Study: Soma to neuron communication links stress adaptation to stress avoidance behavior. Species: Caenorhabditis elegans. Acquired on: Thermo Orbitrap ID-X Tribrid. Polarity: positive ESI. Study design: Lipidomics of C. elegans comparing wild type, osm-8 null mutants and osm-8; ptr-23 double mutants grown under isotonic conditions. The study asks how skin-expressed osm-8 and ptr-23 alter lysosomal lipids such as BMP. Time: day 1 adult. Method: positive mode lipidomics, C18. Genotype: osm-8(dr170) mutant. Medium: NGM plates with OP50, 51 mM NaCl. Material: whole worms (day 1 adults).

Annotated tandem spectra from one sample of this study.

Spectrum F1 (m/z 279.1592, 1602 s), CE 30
76.931; 8 / 102.100; 9 / 149.023; 100 = C8H5O3+ (loss of C8H18O) / 163.021; 9
Result: The ion is C16H23O4+. Likely class: Benzene and substituted derivatives.
Candidates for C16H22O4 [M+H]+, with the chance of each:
0.26 Dibutyl phthalate, CCCCOC(=O)c1ccccc1C(=O)OCCCC
0.04 Diisobutyl phthalate, CC(C)COC(=O)c1ccccc1C(=O)OCC(C)C
0.04 Octyl hydrogen phthalate, CCCCCCCCOC(=O)c1ccccc1C(=O)O
0.66 not listed

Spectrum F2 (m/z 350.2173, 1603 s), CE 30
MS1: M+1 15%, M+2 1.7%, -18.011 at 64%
57.033; 58 = C3H5O+ / 59.049; 30 = C3H7O+ / 60.081; 30 / 88.112; 30 / 95.085; 43 = C7H11+ / 97.064; 80 = C6H9O+ /
99.044; 100 = C5H7O2+ / 101.059; 66 = C5H9O2+ / 104.993; 41 / 111.080; 77 = C7H11O+ / 113.059; 66 = C6H9O2+ / 115.075; 64 = C6H11O2+ /
123.080; 59 = C8H11O+ / 131.070; 32 = C6H11O3+
Result: The ion is C16H32NO7+.

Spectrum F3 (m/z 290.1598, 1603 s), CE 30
53.920; 27 / 80.874; 35 / 101.060; 47 = C5H9O2+ (loss of C8H15NO4) / 127.075; 34 = C7H11O2+ (loss of C6H13NO4) / 146.009; 27 / 169.086; 100 = C9H13O3+ (loss of C4H11NO3) /
227.128; 38 = C12H19O4+ (loss of CH5NO2)
Result: The ion is C13H24NO6+.

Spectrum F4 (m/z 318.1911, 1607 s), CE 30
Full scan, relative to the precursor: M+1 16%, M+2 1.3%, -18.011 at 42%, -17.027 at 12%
86.951; 29 / 97.065; 69 = C6H9O+ / 99.044; 100 = C5H7O2+ / 101.060; 43 = C5H9O2+ / 113.060; 44 = C6H9O2+ / 115.075; 58 = C6H11O2+ /
157.086; 40 = C8H13O3+ (loss of C7H15NO3) / 219.919; 25
Result: C15H28NO6+; most likely C15H24O6 as [M+NH4]+. No structure assigned.

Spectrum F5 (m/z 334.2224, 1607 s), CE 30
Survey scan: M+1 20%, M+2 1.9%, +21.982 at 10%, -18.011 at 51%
97.065; 100 = C6H9O+ / 101.060; 61 = C5H9O2+ / 111.081; 31 = C7H11O+ / 113.060; 81 = C6H9O2+ / 131.069; 32 = C6H11O3+
Result: The ion is C16H32NO6+.

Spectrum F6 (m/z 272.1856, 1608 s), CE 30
79.038; 32 = C2H7O3+ (loss of C12H19NO) / 111.044; 64 = C6H7O2+ (loss of C8H19NO2) / 167.107; 100 = C10H15O2+ (loss of C4H11NO2) / 209.118; 46
Result: The ion is C14H26NO4+.

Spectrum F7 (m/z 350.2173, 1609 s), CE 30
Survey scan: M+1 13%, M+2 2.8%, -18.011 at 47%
55.054; 27 = C4H7+ / 57.033; 54 = C3H5O+ / 88.112; 26 / 95.085; 32 = C7H11+ / 97.065; 77 = C6H9O+ / 99.044; 100 = C5H7O2+ /
101.059; 63 = C5H9O2+ / 104.992; 23 / 109.065; 28 = C7H9O+ / 111.080; 71 = C7H11O+ / 113.060; 65 = C6H9O2+ / 115.075; 53 = C6H11O2+ /
123.080; 54 = C8H11O+ / 131.070; 30 = C6H11O3+
Result: The ion is C16H32NO7+.

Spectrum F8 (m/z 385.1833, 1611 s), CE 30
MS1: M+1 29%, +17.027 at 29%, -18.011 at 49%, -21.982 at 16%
97.065; 100 = C6H9O+ / 109.064; 96 = C7H9O+ / 123.042; 80 = C5H8NaO2+
Result: C17H30NaO8+; most likely C17H30O8 as [M+Na]+. No structure assigned. Another ion of the same compound would help confirm this.

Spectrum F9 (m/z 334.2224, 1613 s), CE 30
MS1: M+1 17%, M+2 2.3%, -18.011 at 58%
97.065; 100 = C6H9O+ / 101.059; 58 = C5H9O2+ / 109.065; 42 = C7H9O+ / 113.060; 79 = C6H9O2+ / 131.070; 29 = C6H11O3+ / 137.096; 29 = C9H13O+ (loss of C7H19NO5) /
169.185; 26
Result: The ion is C16H32NO6+.

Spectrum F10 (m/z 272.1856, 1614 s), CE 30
94.045; 54 / 111.044; 100 = C6H7O2+ (loss of C8H19NO2) / 133.944; 49 / 167.107; 93 = C10H15O2+ (loss of C4H11NO2)
Result: The ion is C14H26NO4+.

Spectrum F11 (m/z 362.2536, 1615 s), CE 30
74.097; 64 = C4H12N+ / 97.065; 80 = C6H9O+ / 99.044; 100 = C5H7O2+ / 101.059; 70 = C5H9O2+ / 104.993; 61 / 115.075; 56 = C6H11O2+ /
166.000; 46 / 285.005; 44
Result: The ion is C18H36NO6+.

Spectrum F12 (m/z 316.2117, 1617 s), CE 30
88.112; 99 = C5H14N+ / 102.092; 83 = C5H12NO+ / 109.065; 100 = C7H9O+ / 173.803; 76
Result: The ion is C16H30NO5+.

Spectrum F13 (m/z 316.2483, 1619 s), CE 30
60.081; 70 = C3H10N+ / 88.111; 100 = C5H14N+ / 113.059; 74 = C6H9O2+ / 167.950; 89
Result: The ion is C17H34NO4+.

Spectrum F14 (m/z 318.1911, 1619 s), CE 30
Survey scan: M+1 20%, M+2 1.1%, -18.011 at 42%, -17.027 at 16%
54.044; 31 / 97.065; 100 = C6H9O+ / 99.044; 62 = C5H7O2+ / 101.060; 42 = C5H9O2+ / 113.060; 48 = C6H9O2+ / 115.075; 54 = C6H11O2+ /
157.087; 54 = C8H13O3+ (loss of C7H15NO3) / 162.113; 29 = C7H16NO3+ (loss of C8H12O3) / 191.917; 28
Result: The ion is C15H28NO6+.

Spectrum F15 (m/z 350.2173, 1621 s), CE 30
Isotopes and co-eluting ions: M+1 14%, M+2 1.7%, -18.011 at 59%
55.054; 32 = C4H7+ / 57.033; 70 = C3H5O+ / 59.049; 34 = C3H7O+ / 88.112; 30 / 95.085; 41 = C7H11+ / 97.065; 100 = C6H9O+ /
99.044; 99 = C5H7O2+ / 99.080; 30 = C6H11O+ / 101.059; 76 = C5H9O2+ / 111.080; 76 = C7H11O+ / 113.059; 79 = C6H9O2+ / 115.075; 65 = C6H11O2+ /
123.080; 64 = C8H11O+ / 131.070; 39 = C6H11O3+
Result: The ion is C16H32NO7+.

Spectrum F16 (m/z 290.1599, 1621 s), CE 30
53.969; 17 / 127.075; 35 = C7H11O2+ (loss of C6H13NO4) / 167.107; 19 = C10H15O2+ (loss of C3H9NO4) / 169.085; 100 = C9H13O3+ (loss of C4H11NO3) / 227.127; 25 = C12H19O4+ (loss of CH5NO2)
Result: The ion is C13H24NO6+.
Candidates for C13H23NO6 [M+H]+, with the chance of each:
0.18 diethyl 2-[(2S)-4-methyl-1-nitropentan-2-yl]propanedioate, CCOC(=O)C(C(=O)OCC)C(CC(C)C)C[N+](=O)[O-]
0.82 not listed

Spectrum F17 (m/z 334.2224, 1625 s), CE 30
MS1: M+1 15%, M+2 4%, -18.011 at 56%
68.013; 26 / 93.070; 30 = C7H9+ / 97.065; 100 = C6H9O+ / 99.044; 32 = C5H7O2+ / 101.060; 47 = C5H9O2+ / 109.065; 30 = C7H9O+ /
111.080; 48 = C7H11O+ / 113.060; 71 = C6H9O2+ / 115.075; 39 = C6H11O2+ / 123.080; 34 = C8H11O+ / 267.006; 26
Result: The ion is C16H32NO6+.

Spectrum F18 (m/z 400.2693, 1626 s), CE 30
88.112; 100 = C5H14N+ / 93.966; 30 / 102.127; 44 = C6H16N+ / 211.876; 33 / 375.091; 39
Result: The ion is C21H38NO6+.

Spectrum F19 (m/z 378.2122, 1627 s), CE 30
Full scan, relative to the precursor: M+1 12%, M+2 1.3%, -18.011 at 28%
57.033; 43 = C3H5O+ / 59.049; 45 = C3H7O+ / 97.065; 100 = C6H9O+ / 99.044; 94 = C5H7O2+ / 101.059; 45 = C5H9O2+ / 113.060; 89 = C6H9O2+ /
115.075; 47 = C6H11O2+ / 352.358; 41
Result: C17H32NO8+; most likely C17H28O8 as [M+NH4]+. No structure assigned.
Candidates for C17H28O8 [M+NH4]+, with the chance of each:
0.20 C(OCC(COCC1CO1)(COCC1CO1)COCC1CO1)C1CO1
0.05 CCC(=O)OCC(COC(=O)CC)(COC(=O)CC)COC(=O)CC
0.75 not listed

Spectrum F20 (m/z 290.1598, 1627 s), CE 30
63.939; 25 / 101.060; 53 = C5H9O2+ (loss of C8H15NO4) / 127.075; 44 = C7H11O2+ (loss of C6H13NO4) / 169.086; 100 = C9H13O3+ (loss of C4H11NO3) / 183.211; 26 / 227.128; 50 = C12H19O4+ (loss of CH5NO2)
Result: The ion is C13H24NO6+.
